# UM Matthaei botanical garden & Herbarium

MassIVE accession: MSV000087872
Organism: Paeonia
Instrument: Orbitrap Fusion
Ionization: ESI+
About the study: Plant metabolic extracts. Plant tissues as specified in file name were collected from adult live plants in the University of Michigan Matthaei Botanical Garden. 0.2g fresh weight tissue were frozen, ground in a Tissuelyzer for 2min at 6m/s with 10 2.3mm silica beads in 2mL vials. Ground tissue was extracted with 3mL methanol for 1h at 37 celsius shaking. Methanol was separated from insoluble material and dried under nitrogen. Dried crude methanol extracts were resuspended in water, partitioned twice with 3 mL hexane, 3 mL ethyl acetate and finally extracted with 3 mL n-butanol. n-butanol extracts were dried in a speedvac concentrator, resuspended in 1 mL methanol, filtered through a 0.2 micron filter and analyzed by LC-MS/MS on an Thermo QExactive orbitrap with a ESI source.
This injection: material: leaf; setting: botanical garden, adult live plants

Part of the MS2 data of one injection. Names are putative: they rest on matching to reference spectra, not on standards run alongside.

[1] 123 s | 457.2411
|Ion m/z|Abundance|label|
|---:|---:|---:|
|59.0615|9||
|82.9245|14||
|82.9306|10||
|203.0523|109|C6H12NaO6+|
|259.1671|127|C15H24NaO2+|
|269.0208|11||
|277.1770|200|C15H26NaO3+|
|279.1925|28|C15H28NaO3+|
|335.3436|40||
|424.1889|15||
|457.2404|999|C21H38NaO9+ (precursor)|
ID: C21H38NaO9+; most likely C21H38O9 as [M+Na]+. No structure assigned.

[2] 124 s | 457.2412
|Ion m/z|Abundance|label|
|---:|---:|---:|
|113.0295|8||
|203.0522|118|C6H12NaO6+|
|259.1664|101|C15H24NaO2+|
|261.3278|8||
|277.1772|210|C15H26NaO3+|
|279.1932|30|C15H28NaO3+|
|335.3188|25||
|335.3580|20||
|424.1829|10||
|457.2405|999|C21H38NaO9+ (precursor)|
ID: C21H38NaO9+; most likely C21H38O9 as [M+Na]+. No structure assigned.

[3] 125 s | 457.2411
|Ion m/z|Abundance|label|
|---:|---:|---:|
|50.0363|15||
|82.9208|15||
|93.9339|16||
|113.0487|15||
|203.0526|125|C6H12NaO6+|
|217.8883|17||
|259.1672|106|C15H24NaO2+|
|277.1772|255|C15H26NaO3+|
|335.3184|76||
|457.2405|999|C21H38NaO9+ (precursor)|
ID: C21H38NaO9+; most likely C21H38O9 as [M+Na]+. No structure assigned.

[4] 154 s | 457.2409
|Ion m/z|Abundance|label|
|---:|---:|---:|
|82.8787|14||
|82.9225|11||
|82.9268|14||
|104.8728|13||
|115.1156|11||
|126.1580|10||
|149.9252|13||
|203.0519|105|C6H12NaO6+|
|256.8696|12||
|259.1676|81|C15H24NaO2+|
|277.1770|178|C15H26NaO3+|
|279.1929|33|C15H28NaO3+|
|335.3056|40||
|424.1819|14||
|457.2403|999|C21H38NaO9+ (precursor)|
ID: C21H38NaO9+; most likely C21H38O9 as [M+Na]+. No structure assigned.

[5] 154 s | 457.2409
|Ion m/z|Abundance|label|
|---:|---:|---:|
|130.9116|7||
|162.8034|8||
|171.8083|7||
|201.0372|13|C6H10NaO6+|
|203.0526|120|C6H12NaO6+|
|259.1667|88|C15H24NaO2+|
|277.1486|14||
|277.1773|196|C15H26NaO3+|
|279.1924|24|C15H28NaO3+|
|325.9751|8||
|335.2814|16||
|335.3210|20||
|335.3731|7||
|457.2405|999|C21H38NaO9+ (precursor)|
ID: C21H38NaO9+; most likely C21H38O9 as [M+Na]+. No structure assigned.

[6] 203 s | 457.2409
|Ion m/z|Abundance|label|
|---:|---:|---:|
|68.8818|10||
|82.9254|10||
|203.0522|137|C6H12NaO6+|
|259.1664|145|C15H24NaO2+|
|277.1481|23||
|277.1772|277|C15H26NaO3+|
|277.2072|13||
|279.1932|27|C15H28NaO3+|
|335.2677|18||
|335.3028|37||
|335.3559|15||
|419.1467|12||
|457.2406|999|C21H38NaO9+ (precursor)|
ID: C21H38NaO9+; most likely C21H38O9 as [M+Na]+. No structure assigned.

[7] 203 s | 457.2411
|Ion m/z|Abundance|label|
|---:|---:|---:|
|203.0525|247|C6H12NaO6+|
|259.1664|229|C15H24NaO2+|
|277.1770|513|C15H26NaO3+|
|279.1941|52|C15H28NaO3+|
|335.2895|18||
|335.3244|36||
|335.3819|26||
|457.2407|999|C21H38NaO9+ (precursor)|
ID: C21H38NaO9+; most likely C21H38O9 as [M+Na]+. No structure assigned.

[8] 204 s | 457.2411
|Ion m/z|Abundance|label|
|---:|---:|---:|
|203.0525|276|C6H12NaO6+|
|259.1668|260|C15H24NaO2+|
|277.1772|579|C15H26NaO3+|
|279.1925|27|C15H28NaO3+|
|457.2404|999|C21H38NaO9+ (precursor)|
ID: C21H38NaO9+; most likely C21H38O9 as [M+Na]+. No structure assigned.

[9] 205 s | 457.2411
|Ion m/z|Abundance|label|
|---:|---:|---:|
|203.0525|274|C6H12NaO6+|
|259.1667|235|C15H24NaO2+|
|277.1772|585|C15H26NaO3+|
|279.1929|32|C15H28NaO3+|
|457.2406|999|C21H38NaO9+ (precursor)|
ID: C21H38NaO9+; most likely C21H38O9 as [M+Na]+. No structure assigned.

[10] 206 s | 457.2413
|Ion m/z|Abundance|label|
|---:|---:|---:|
|203.0524|290|C6H12NaO6+|
|259.1666|266|C15H24NaO2+|
|277.1771|622|C15H26NaO3+|
|279.1930|34|C15H28NaO3+|
|457.2403|999|C21H38NaO9+ (precursor)|
ID: C21H38NaO9+; most likely C21H38O9 as [M+Na]+. No structure assigned.

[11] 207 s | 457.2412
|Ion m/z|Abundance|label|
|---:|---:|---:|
|203.0525|258|C6H12NaO6+|
|259.1667|238|C15H24NaO2+|
|277.1772|551|C15H26NaO3+|
|279.1933|37|C15H28NaO3+|
|457.2406|999|C21H38NaO9+ (precursor)|
ID: C21H38NaO9+; most likely C21H38O9 as [M+Na]+. No structure assigned.

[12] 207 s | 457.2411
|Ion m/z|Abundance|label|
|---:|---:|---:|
|68.0380|18||
|203.0526|178|C6H12NaO6+|
|259.1665|184|C15H24NaO2+|
|277.1773|450|C15H26NaO3+|
|279.1929|28|C15H28NaO3+|
|335.2860|68||
|335.3434|22||
|355.1490|19||
|385.3068|21||
|457.2408|999|C21H38NaO9+ (precursor)|
ID: C21H38NaO9+; most likely C21H38O9 as [M+Na]+. No structure assigned.

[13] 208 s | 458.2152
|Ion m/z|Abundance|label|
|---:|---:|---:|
|82.9252|42||
|93.0703|224|C7H9+|
|107.0863|63|C8H11+|
|135.1168|768|C10H15+|
|153.1273|738|C10H17O+|
|233.0935|504|C15H14NaO+|
|251.1041|999|C15H16NaO2+|
|278.1818|94||
|300.9189|45||
|335.2740|132||
|335.3166|100||
|424.1195|53||
ID: The ion is C23H33NNaO7+. Another ion of the same compound would help confirm this.

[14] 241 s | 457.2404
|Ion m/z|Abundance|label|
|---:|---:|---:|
|93.0703|7|C7H9+|
|203.0525|122|C6H12NaO6+|
|277.1771|135|C15H26NaO3+|
|279.1931|11|C15H28NaO3+|
|457.2404|999|C21H38NaO9+ (precursor)|
ID: C21H38NaO9+; most likely C21H38O9 as [M+Na]+. No structure assigned.

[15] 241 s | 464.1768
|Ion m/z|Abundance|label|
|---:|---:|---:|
|57.0343|110|C3H5O+|
|61.0291|48|C2H5O2+|
|69.0342|112|C4H5O+|
|73.0290|516|C3H5O2+|
|85.0289|324|C4H5O2+|
|97.0288|451|C5H5O2+|
|115.0391|661|C5H7O3+|
|121.0285|82|C7H5O2+|
|127.0391|199|C6H7O3+|
|133.0495|146|C5H9O4+|
|145.0495|305|C6H9O4+|
|153.0546|999|C8H9O3+|
|163.0597|77|C6H11O5+|
|223.0599|51|C11H11O5+|
|241.0697|60||
ID: Putatively Gaultherin (C19H26O12, [M+NH4]+): COC(=O)c1ccccc1OC1OC(COC2OCC(O)C(O)C2O)C(O)C(O)C1O A positional isomer or stereoisomer could give the same spectrum. (Organooxygen compounds)

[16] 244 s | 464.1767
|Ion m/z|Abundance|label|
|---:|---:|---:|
|57.0343|116|C3H5O+|
|61.0292|61|C2H5O2+|
|69.0342|135|C4H5O+|
|73.0290|542|C3H5O2+|
|85.0289|262|C4H5O2+|
|97.0287|447|C5H5O2+|
|109.0285|39|C6H5O2+|
|115.0391|678|C5H7O3+|
|121.0284|84|C7H5O2+|
|127.0392|217|C6H7O3+|
|133.0499|160|C5H9O4+|
|145.0496|214|C6H9O4+|
|153.0545|999|C8H9O3+|
|223.0598|78|C11H11O5+|
|231.0156|42||
|241.0707|41|C11H13O6+|
|259.0815|33|C11H15O7+|
|307.0480|37||
|333.0256|33||
|377.0526|53||
|395.0641|99||
|413.0741|83||
|423.0610|52||
|430.4948|30||
ID: C19H26O12, seen as [M+NH4]+. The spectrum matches Gaultherin, COC(=O)c1ccccc1OC1OC(COC2OCC(O)C(O)C2O)C(O)C(O)C1O (MSI level 2). Isomers are not excluded. Class: Organic oxygen compounds / Organooxygen compounds.

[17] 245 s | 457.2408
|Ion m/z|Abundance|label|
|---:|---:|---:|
|203.0524|143|C6H12NaO6+|
|259.1665|95|C15H24NaO2+|
|277.1770|151|C15H26NaO3+|
|279.1925|6||
|457.2401|999|C21H38NaO9+ (precursor)|
ID: C21H38NaO9+; most likely C21H38O9 as [M+Na]+. No structure assigned.

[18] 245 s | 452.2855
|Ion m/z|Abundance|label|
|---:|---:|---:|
|71.0498|183|C4H7O+|
|85.0290|53|C4H5O2+|
|105.0700|57|C8H9+|
|109.1015|42|C8H13+|
|119.0857|208|C9H11+|
|125.0963|31||
|127.1118|999|C8H15O+|
|135.0804|41|C9H11O+|
|143.1068|32||
|145.0495|36||
|145.1011|659|C11H13+|
|159.1172|32||
|201.1637|427|C15H21+|
|219.1742|579|C15H23O+|
|237.1847|194|C15H25O2+|
ID: C21H42NO9+; most likely C21H38O9 as [M+NH4]+. No structure assigned.

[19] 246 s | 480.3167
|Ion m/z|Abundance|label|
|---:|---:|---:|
|71.0497|152|C4H7O+|
|85.0290|147|C4H5O2+|
|97.0287|34||
|105.0703|69|C8H9+|
|109.1016|41|C8H13+|
|119.0857|251|C9H11+|
|127.0391|52|C6H7O3+|
|127.1118|999|C8H15O+|
|135.0802|36||
|143.1064|47|C8H15O2+|
|145.0496|106|C6H9O4+|
|145.1011|656|C11H13+|
|147.0437|101|C9H7O2+|
|201.1634|456|C15H21+|
|219.1741|869|C15H23O+|
|237.1847|298|C15H25O2+|
|255.1953|32||
|480.3168|73|C23H46NO9+ (precursor)|
ID: The ion is C23H46NO9+.

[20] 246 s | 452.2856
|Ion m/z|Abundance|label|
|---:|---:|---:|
|71.0498|175|C4H7O+|
|85.0288|73|C4H5O2+|
|105.0701|56|C8H9+|
|109.1013|41|C8H13+|
|119.0856|225|C9H11+|
|127.1117|999|C8H15O+|
|143.1066|52|C8H15O2+|
|145.0491|44|C6H9O4+|
|145.1010|614|C11H13+|
|201.1635|479|C15H21+|
|219.1741|654|C15H23O+|
|237.1844|138|C15H25O2+|
|317.0858|42||
|333.0788|64||
ID: C21H42NO9+; most likely C21H38O9 as [M+NH4]+. No structure assigned.

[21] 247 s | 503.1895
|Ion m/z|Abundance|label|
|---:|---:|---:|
|85.0289|148|C4H5O2+|
|89.0602|78|C4H9O2+|
|97.0287|90|C5H5O2+|
|127.0391|51|C6H7O3+|
|131.0488|223|C9H7O+|
|133.0860|90|C6H13O3+|
|137.0598|373|C8H9O2+|
|150.0424|53||
|161.0599|139|C10H9O2+|
|163.0752|999|C10H11O2+|
|175.0754|122|C11H11O2+|
|187.0753|157|C12H11O2+|
|274.0880|41||
|279.0996|67||
|311.1277|191|C19H19O4+|
|323.1267|76||
|419.4977|50||
|457.2252|76||
ID: The ion is C26H31O10+.

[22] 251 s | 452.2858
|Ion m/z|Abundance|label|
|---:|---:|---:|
|71.0498|216|C4H7O+|
|85.0290|33||
|105.0702|63|C8H9+|
|109.1015|74|C8H13+|
|119.0857|221|C9H11+|
|121.0648|34||
|127.1118|999|C8H15O+|
|135.0804|98|C9H11O+|
|143.1066|64|C8H15O2+|
|145.1011|662|C11H13+|
|147.1168|32||
|149.1326|33||
|151.1116|41|C10H15O+|
|159.1168|38||
|191.1794|30||
|201.1637|362|C15H21+|
|219.1741|504|C15H23O+|
|237.1847|260|C15H25O2+|
ID: C21H42NO9+; most likely C21H38O9 as [M+NH4]+. No structure assigned.
